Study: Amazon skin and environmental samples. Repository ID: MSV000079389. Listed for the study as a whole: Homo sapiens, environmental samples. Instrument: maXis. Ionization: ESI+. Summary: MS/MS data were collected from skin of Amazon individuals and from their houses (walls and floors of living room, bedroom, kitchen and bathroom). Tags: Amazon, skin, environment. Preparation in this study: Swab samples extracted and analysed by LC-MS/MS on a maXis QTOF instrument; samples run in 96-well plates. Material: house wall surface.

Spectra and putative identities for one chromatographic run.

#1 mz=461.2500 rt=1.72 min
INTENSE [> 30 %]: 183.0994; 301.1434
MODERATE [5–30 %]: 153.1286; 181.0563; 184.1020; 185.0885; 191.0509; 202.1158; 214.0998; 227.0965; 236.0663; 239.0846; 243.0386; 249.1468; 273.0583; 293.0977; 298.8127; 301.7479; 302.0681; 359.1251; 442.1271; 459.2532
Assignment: Unknown.

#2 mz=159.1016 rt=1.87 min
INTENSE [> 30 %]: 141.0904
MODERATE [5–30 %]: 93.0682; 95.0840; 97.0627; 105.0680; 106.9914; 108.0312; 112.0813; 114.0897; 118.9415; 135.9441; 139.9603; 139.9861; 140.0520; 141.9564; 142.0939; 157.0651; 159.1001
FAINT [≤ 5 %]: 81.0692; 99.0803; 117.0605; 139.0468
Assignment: Ion formula C8H15O3+; adduct and structure open.
Annotated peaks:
81.0692 C6H9+ (C2H6O3 lost)
99.0803 C6H11O+ (C2H4O2 lost)
141.0904 C8H13O2+ (H2O lost)
159.1001 precursor

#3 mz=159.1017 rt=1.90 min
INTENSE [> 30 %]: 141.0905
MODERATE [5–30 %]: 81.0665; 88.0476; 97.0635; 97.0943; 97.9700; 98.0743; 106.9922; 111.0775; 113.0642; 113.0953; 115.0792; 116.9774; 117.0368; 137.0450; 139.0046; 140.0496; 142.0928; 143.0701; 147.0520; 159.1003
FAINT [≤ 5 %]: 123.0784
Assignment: C8H15O3+; most likely C8H14O3 as [M+H]+. No structure assigned.
Annotated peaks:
113.0953 C7H13O+ (CH2O2 lost)
141.0905 C8H13O2+ (H2O lost)
143.0701 C7H11O3+ (CH4 lost)
159.1003 precursor
Chance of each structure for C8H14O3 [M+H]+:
7-keto-n-caprylic acid, CC(=O)CCCCCC(=O)O 20%
other 80%

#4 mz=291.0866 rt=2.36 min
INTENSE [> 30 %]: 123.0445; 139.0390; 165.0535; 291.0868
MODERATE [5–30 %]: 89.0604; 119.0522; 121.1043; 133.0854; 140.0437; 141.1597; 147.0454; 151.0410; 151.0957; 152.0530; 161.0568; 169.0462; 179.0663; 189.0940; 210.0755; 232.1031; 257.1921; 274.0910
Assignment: Ion formula C15H15O6+; adduct and structure open. Class: Flavonoids.
Annotated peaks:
89.0604 C4H9O2+
123.0445 C7H7O2+ (C8H8O4 lost)
139.0390 C7H7O3+ (C8H8O3 lost)
165.0535 C9H9O3+ (C6H6O3 lost)
291.0868 precursor
Chance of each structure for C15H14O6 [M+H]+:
epicatechin, Oc1cc(O)c2c(c1)OC(c1ccc(O)c(O)c1)C(O)C2 32%
3`,4,4`,5,7-Pentahydroxyflavan, Oc1cc(O)c2c(c1)OC(c1ccc(O)c(O)c1)CC2O 4%
2-(2,3-dihydroxyphenyl)-3,4-dihydro-2H-chromene-3,5,7-triol, Oc1cc(O)c2c(c1)OC(c1cccc(O)c1O)C(O)C2 3%
other 61%

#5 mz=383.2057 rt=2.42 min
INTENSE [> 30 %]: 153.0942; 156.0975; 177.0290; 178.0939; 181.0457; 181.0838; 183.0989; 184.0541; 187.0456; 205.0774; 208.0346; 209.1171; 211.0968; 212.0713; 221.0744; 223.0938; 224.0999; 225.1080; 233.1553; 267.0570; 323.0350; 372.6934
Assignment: No confident match or formula.

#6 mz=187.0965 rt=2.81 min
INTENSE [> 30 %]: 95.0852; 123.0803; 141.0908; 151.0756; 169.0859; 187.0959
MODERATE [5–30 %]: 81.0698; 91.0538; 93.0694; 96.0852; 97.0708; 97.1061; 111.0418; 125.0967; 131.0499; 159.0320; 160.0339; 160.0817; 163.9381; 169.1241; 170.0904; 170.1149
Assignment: C9H15O4+; most likely C9H14O4 as [M+H]+. No structure assigned.
Annotated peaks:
81.0698 C6H9+ (C3H6O4 lost)
91.0538 C7H7+ (C2H8O4 lost)
93.0694 C7H9+ (C2H6O4 lost)
95.0852 C7H11+ (C2H4O4 lost)
123.0803 C8H11O+ (CH2O2 + H2O lost)
125.0967 C8H13O+ (CH2O3 lost)
141.0908 C8H13O2+ (CH2O2 lost)
151.0756 C9H11O2+ (2 H2O lost)
169.0859 C9H13O3+ (H2O lost)
187.0959 precursor

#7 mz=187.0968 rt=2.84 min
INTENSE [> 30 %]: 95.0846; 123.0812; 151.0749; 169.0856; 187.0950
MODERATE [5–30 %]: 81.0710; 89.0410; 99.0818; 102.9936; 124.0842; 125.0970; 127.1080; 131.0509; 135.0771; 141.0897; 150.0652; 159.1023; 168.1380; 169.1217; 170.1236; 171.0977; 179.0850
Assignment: Ion formula C9H15O4+; adduct and structure open.
Annotated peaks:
95.0846 C7H11+ (C2H4O4 lost)
123.0812 C8H11O+ (CH2O2 + H2O lost)
125.0970 C8H13O+ (CH2O3 lost)
151.0749 C9H11O2+ (2 H2O lost)
159.1023 C8H15O3+ (CO lost)
169.0856 C9H13O3+ (H2O lost)
187.0950 precursor

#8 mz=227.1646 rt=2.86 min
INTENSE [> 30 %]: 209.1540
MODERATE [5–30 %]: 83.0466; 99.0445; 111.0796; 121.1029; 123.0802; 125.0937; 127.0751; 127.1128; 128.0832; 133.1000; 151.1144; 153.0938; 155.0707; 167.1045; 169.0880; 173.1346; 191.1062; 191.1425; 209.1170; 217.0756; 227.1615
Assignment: Ion formula C13H23O3+; adduct and structure open.
Annotated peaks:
99.0445 C5H7O2+ (C8H16O lost)
111.0796 C7H11O+ (C6H12O2 lost)
123.0802 C8H11O+ (C5H12O2 lost)
127.0751 C7H11O2+ (C6H12O lost)
127.1128 C8H15O+ (C5H8O2 lost)
155.0707 C8H11O3+ (C5H12 lost)
191.1425 C13H19O+ (2 H2O lost)
209.1540 C13H21O2+ (H2O lost)
227.1615 precursor

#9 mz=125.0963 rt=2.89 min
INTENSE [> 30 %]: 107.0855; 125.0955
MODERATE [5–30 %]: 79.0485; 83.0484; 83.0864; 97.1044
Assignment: Ion formula C8H13O+; adduct and structure open.
Annotated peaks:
83.0484 C5H7O+ (C3H6 lost)
83.0864 C6H11+ (C2H2O lost)
107.0855 C8H11+ (H2O lost)
125.0955 precursor

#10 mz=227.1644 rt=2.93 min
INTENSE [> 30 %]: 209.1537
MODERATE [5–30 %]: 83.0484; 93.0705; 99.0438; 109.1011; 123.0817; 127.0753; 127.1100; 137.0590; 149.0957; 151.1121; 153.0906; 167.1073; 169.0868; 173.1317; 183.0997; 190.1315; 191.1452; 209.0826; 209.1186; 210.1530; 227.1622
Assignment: Ion formula C13H23O3+; adduct and structure open.
Annotated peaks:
83.0484 C5H7O+ (C8H16O2 lost)
93.0705 C7H9+ (C6H14O3 lost)
99.0438 C5H7O2+ (C8H16O lost)
109.1011 C8H13+ (C5H10O3 lost)
127.0753 C7H11O2+ (C6H12O lost)
149.0957 C10H13O+ (C3H10O2 lost)
151.1121 C10H15O+ (C3H8O2 lost)
153.0906 C9H13O2+ (C4H10O lost)
167.1073 C10H15O2+ (C3H8O lost)
169.0868 C9H13O3+ (C4H10 lost)
173.1317 C13H17+ (3 H2O lost)
209.1537 C13H21O2+ (H2O lost)
227.1622 precursor

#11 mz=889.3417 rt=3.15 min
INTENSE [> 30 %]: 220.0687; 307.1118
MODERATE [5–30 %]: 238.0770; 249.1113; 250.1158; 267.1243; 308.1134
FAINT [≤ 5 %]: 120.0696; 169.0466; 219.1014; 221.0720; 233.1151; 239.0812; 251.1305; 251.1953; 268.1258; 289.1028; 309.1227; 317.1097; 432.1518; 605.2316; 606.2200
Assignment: Unassigned.

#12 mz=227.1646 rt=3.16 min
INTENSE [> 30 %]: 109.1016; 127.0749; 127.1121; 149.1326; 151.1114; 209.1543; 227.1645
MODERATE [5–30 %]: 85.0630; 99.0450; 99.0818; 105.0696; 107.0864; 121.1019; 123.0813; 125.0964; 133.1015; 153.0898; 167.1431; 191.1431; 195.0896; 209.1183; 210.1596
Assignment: Ion formula C13H23O3+; adduct and structure open.
Annotated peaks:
99.0450 C5H7O2+ (C8H16O lost)
105.0696 C8H9+ (C5H14O3 lost)
107.0864 C8H11+ (C5H12O3 lost)
109.1016 C8H13+ (C5H10O3 lost)
121.1019 C9H13+ (C4H10O3 lost)
123.0813 C8H11O+ (C5H12O2 lost)
125.0964 C8H13O+ (C5H10O2 lost)
127.0749 C7H11O2+ (C6H12O lost)
127.1121 C8H15O+ (C5H8O2 lost)
133.1015 C10H13+ (C3H10O3 lost)
149.1326 C11H17+ (C2H6O3 lost)
151.1114 C10H15O+ (C3H8O2 lost)
167.1431 C11H19O+ (C2H4O2 lost)
191.1431 C13H19O+ (2 H2O lost)
209.1543 C13H21O2+ (H2O lost)
227.1645 precursor

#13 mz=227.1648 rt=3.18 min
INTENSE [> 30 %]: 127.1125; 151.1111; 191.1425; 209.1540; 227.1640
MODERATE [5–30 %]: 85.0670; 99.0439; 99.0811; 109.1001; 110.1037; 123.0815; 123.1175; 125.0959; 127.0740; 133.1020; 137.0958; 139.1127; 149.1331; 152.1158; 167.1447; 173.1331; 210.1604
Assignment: Ion formula C13H23O3+; adduct and structure open.
Annotated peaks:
99.0439 C5H7O2+ (C8H16O lost)
99.0811 C6H11O+ (C7H12O2 lost)
123.0815 C8H11O+ (C5H12O2 lost)
123.1175 C9H15+ (C4H8O3 lost)
125.0959 C8H13O+ (C5H10O2 lost)
127.1125 C8H15O+ (C5H8O2 lost)
133.1020 C10H13+ (C3H10O3 lost)
137.0958 C9H13O+ (C4H10O2 lost)
139.1127 C9H15O+ (C4H8O2 lost)
149.1331 C11H17+ (C2H6O3 lost)
151.1111 C10H15O+ (C3H8O2 lost)
173.1331 C13H17+ (3 H2O lost)
191.1425 C13H19O+ (2 H2O lost)
209.1540 C13H21O2+ (H2O lost)
227.1640 precursor

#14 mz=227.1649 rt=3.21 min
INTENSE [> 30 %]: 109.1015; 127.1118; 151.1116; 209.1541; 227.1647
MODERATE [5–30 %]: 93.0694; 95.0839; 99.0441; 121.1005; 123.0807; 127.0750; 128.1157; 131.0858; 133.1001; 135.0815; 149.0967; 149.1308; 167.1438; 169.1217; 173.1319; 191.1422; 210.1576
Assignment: Ion formula C13H23O3+; adduct and structure open.
Annotated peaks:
93.0694 C7H9+ (C6H14O3 lost)
99.0441 C5H7O2+ (C8H16O lost)
109.1015 C8H13+ (C5H10O3 lost)
121.1005 C9H13+ (C4H10O3 lost)
123.0807 C8H11O+ (C5H12O2 lost)
127.0750 C7H11O2+ (C6H12O lost)
127.1118 C8H15O+ (C5H8O2 lost)
131.0858 C10H11+ (C3H12O3 lost)
149.0967 C10H13O+ (C3H10O2 lost)
151.1116 C10H15O+ (C3H8O2 lost)
167.1438 C11H19O+ (C2H4O2 lost)
169.1217 C10H17O2+ (C3H6O lost)
173.1319 C13H17+ (3 H2O lost)
191.1422 C13H19O+ (2 H2O lost)
209.1541 C13H21O2+ (H2O lost)
227.1647 precursor

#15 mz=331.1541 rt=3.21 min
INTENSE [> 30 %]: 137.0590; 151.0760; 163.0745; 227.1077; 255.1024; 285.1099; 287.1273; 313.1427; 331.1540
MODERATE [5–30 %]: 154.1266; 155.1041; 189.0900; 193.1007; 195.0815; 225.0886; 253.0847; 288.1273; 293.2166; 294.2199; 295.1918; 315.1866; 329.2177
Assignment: Ion formula C19H23O5+; adduct and structure open.
Annotated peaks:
137.0590 C8H9O2+ (C11H14O3 lost)
151.0760 C9H11O2+ (C10H12O3 lost)
163.0745 C10H11O2+ (C9H12O3 lost)
189.0900 C12H13O2+ (C7H10O3 lost)
193.1007 C15H13+ (C4H10O5 lost)
195.0815 C14H11O+ (C5H12O4 lost)
227.1077 C15H15O2+ (C4H8O3 lost)
253.0847 C16H13O3+ (C3H10O2 lost)
255.1024 C16H15O3+ (C3H8O2 lost)
287.1273 C17H19O4+ (C2H4O lost)
313.1427 C19H21O4+ (H2O lost)
331.1540 precursor

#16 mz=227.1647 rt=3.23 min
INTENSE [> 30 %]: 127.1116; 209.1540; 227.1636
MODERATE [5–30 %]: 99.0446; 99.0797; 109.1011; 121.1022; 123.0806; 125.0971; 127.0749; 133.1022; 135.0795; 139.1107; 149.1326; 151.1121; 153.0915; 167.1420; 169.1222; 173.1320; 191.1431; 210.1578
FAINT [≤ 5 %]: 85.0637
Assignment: Ion formula C13H23O3+; adduct and structure open.
Annotated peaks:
99.0446 C5H7O2+ (C8H16O lost)
99.0797 C6H11O+ (C7H12O2 lost)
109.1011 C8H13+ (C5H10O3 lost)
121.1022 C9H13+ (C4H10O3 lost)
123.0806 C8H11O+ (C5H12O2 lost)
125.0971 C8H13O+ (C5H10O2 lost)
127.0749 C7H11O2+ (C6H12O lost)
127.1116 C8H15O+ (C5H8O2 lost)
133.1022 C10H13+ (C3H10O3 lost)
149.1326 C11H17+ (C2H6O3 lost)
151.1121 C10H15O+ (C3H8O2 lost)
153.0915 C9H13O2+ (C4H10O lost)
167.1420 C11H19O+ (C2H4O2 lost)
169.1222 C10H17O2+ (C3H6O lost)
173.1320 C13H17+ (3 H2O lost)
191.1431 C13H19O+ (2 H2O lost)
209.1540 C13H21O2+ (H2O lost)
227.1636 precursor

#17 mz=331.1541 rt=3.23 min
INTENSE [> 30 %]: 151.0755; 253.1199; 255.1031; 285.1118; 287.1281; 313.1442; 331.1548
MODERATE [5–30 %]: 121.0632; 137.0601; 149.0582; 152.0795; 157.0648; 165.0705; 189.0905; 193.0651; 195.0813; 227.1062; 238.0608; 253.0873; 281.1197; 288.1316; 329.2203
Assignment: Ion formula C19H23O5+; adduct and structure open. Possibly formed in the source.
Annotated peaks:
137.0601 C8H9O2+ (C11H14O3 lost)
151.0755 C9H11O2+ (C10H12O3 lost)
157.0648 C11H9O+ (C8H14O4 lost)
165.0705 C13H9+ (C6H14O5 lost)
189.0905 C12H13O2+ (C7H10O3 lost)
195.0813 C14H11O+ (C5H12O4 lost)
227.1062 C15H15O2+ (C4H8O3 lost)
253.0873 C16H13O3+ (C3H10O2 lost)
255.1031 C16H15O3+ (C3H8O2 lost)
285.1118 C17H17O4+ (C2H6O lost)
287.1281 C17H19O4+ (C2H4O lost)
313.1442 C19H21O4+ (H2O lost)
331.1548 precursor

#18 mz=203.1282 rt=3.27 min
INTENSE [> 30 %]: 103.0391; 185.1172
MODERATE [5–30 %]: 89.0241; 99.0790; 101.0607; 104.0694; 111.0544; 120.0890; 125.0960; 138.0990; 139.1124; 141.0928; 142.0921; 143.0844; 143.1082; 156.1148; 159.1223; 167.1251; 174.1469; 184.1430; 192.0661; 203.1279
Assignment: Ion formula C10H19O4+; adduct and structure open.
Annotated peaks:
89.0241 C3H5O3+ (C7H14O lost)
101.0607 C5H9O2+ (C5H10O2 lost)
103.0391 C4H7O3+ (C6H12O lost)
125.0960 C8H13O+ (C2H6O3 lost)
139.1124 C9H15O+ (CH2O2 + H2O lost)
185.1172 C10H17O3+ (H2O lost)
203.1279 precursor

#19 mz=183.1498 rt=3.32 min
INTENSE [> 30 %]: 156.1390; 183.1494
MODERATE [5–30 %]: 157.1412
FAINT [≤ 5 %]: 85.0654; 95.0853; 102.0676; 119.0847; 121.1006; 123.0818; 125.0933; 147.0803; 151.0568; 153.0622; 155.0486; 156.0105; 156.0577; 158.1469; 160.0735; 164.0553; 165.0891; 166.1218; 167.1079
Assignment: C10H19N2O+; most likely C10H18N2O as [M+H]+. No structure assigned.
Annotated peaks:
156.1390 C9H18NO+ (HCN lost)
183.1494 precursor

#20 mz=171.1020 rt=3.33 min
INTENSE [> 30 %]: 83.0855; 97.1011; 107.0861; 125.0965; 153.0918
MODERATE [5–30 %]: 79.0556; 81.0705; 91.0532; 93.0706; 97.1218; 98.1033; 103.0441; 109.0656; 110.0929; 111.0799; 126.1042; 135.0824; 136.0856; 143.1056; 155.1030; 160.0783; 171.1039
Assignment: Ion formula C9H15O3+; adduct and structure open.
Annotated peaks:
81.0705 C6H9+ (C3H6O3 lost)
83.0855 C6H11+ (C3H4O3 lost)
91.0532 C7H7+ (C2H8O3 lost)
93.0706 C7H9+ (C2H6O3 lost)
97.1011 C7H13+ (C2H2O3 lost)
107.0861 C8H11+ (CH2O2 + H2O lost)
109.0656 C7H9O+ (C2H6O2 lost)
111.0799 C7H11O+ (C2H4O2 lost)
125.0965 C8H13O+ (CH2O2 lost)
153.0918 C9H13O2+ (H2O lost)

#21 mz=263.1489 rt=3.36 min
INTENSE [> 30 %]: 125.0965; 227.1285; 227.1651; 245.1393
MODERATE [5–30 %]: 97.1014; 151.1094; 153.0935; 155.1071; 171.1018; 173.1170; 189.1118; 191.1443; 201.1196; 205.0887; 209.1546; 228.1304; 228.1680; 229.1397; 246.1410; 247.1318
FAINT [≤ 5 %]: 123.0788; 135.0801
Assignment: C12H23O6+; most likely C12H22O6 as [M+H]+. No structure assigned. Class: Hydroxy acids and derivatives.
Annotated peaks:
97.1014 C7H13+ (C5H10O6 lost)
125.0965 C8H13O+ (C4H10O5 lost)
135.0801 C9H11O+ (C3H12O5 lost)
155.1071 C9H15O2+ (C3H8O4 lost)
171.1018 C9H15O3+ (C3H8O3 lost)
173.1170 C9H17O3+ (C3H6O3 lost)
189.1118 C9H17O4+ (C3H6O2 lost)
227.1285 C12H19O4+ (2 H2O lost)
245.1393 C12H21O5+ (H2O lost)

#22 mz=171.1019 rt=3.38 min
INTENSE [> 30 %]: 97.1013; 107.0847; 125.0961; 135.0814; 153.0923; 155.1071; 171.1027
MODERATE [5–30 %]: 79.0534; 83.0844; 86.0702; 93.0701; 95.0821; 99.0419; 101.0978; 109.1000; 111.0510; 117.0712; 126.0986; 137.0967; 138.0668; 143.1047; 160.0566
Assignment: Ion formula C9H15O3+; adduct and structure open.
Annotated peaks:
79.0534 C6H7+ (C3H8O3 lost)
93.0701 C7H9+ (C2H6O3 lost)
97.1013 C7H13+ (C2H2O3 lost)
107.0847 C8H11+ (CH2O2 + H2O lost)
125.0961 C8H13O+ (CH2O2 lost)
135.0814 C9H11O+ (2 H2O lost)
138.0668 C8H10O2+•
171.1027 precursor
Chance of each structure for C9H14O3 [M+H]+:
3-butyl-3-methyloxolane-2,5-dione, CCCCC1(C)CC(=O)OC1=O 5%
3,3,4,4-tetramethyloxane-2,6-dione, CC1(C)CC(=O)OC(=O)C1(C)C 5%
3-methyl-3-propyloxane-2,6-dione, CCCC1(C)CCC(=O)OC1=O 3%
other 87%

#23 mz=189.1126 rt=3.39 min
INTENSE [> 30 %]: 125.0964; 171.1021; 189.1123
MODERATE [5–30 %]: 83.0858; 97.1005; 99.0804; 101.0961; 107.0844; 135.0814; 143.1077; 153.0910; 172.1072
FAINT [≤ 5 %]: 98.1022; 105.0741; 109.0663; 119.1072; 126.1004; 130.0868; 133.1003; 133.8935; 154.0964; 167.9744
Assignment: Neutral formula C9H16O4 ([M+H]+); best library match Azelaic acid, SMILES O=C(O)CCCCCCCC(=O)O. Lipid shorthand: FA 9:1;O2. Co-elutes with 21, which gives this ion as a fragment: possibly formed in the source.
Annotated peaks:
83.0858 C6H11+ (C3H6O4 lost)
97.1005 C7H13+ (C2H4O4 lost)
101.0961 C6H13O+ (C3H4O3 lost)
119.1072 C6H15O2+ (C3H2O2 lost)
125.0964 C8H13O+ (CH2O2 + H2O lost)
135.0814 C9H11O+ (3 H2O lost)
143.1077 C8H15O2+ (CH2O2 lost)
153.0910 C9H13O2+ (2 H2O lost)
171.1021 C9H15O3+ (H2O lost)
189.1123 precursor

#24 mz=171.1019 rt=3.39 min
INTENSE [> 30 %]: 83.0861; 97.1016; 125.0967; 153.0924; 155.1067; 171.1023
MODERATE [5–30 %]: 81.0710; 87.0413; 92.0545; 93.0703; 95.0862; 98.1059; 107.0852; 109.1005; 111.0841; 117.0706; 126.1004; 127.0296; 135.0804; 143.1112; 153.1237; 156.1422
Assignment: Ion formula C9H15O3+; adduct and structure open.
Annotated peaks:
83.0861 C6H11+ (C3H4O3 lost)
93.0703 C7H9+ (C2H6O3 lost)
95.0862 C7H11+ (C2H4O3 lost)
97.1016 C7H13+ (C2H2O3 lost)
107.0852 C8H11+ (CH2O2 + H2O lost)
109.1005 C8H13+ (CH2O3 lost)
117.0706 C9H9+ (3 H2O lost)
125.0967 C8H13O+ (CH2O2 lost)
135.0804 C9H11O+ (2 H2O lost)
171.1023 precursor

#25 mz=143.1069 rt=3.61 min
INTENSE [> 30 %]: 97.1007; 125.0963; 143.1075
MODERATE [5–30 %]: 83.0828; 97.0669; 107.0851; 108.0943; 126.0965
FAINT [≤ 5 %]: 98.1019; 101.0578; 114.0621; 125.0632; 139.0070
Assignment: C8H15O2+; most likely C8H14O2 as [M+H]+. No structure assigned. Class: Lactones.
Annotated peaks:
97.1007 C7H13+ (CH2O2 lost)
107.0851 C8H11+ (2 H2O lost)
125.0963 C8H13O+ (H2O lost)
143.1075 precursor
Chance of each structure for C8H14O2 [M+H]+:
CCCC1CCCC(=O)O1 38%
gamma-Octanolactone, CCCCC1CCC(=O)O1 12%
other 50%
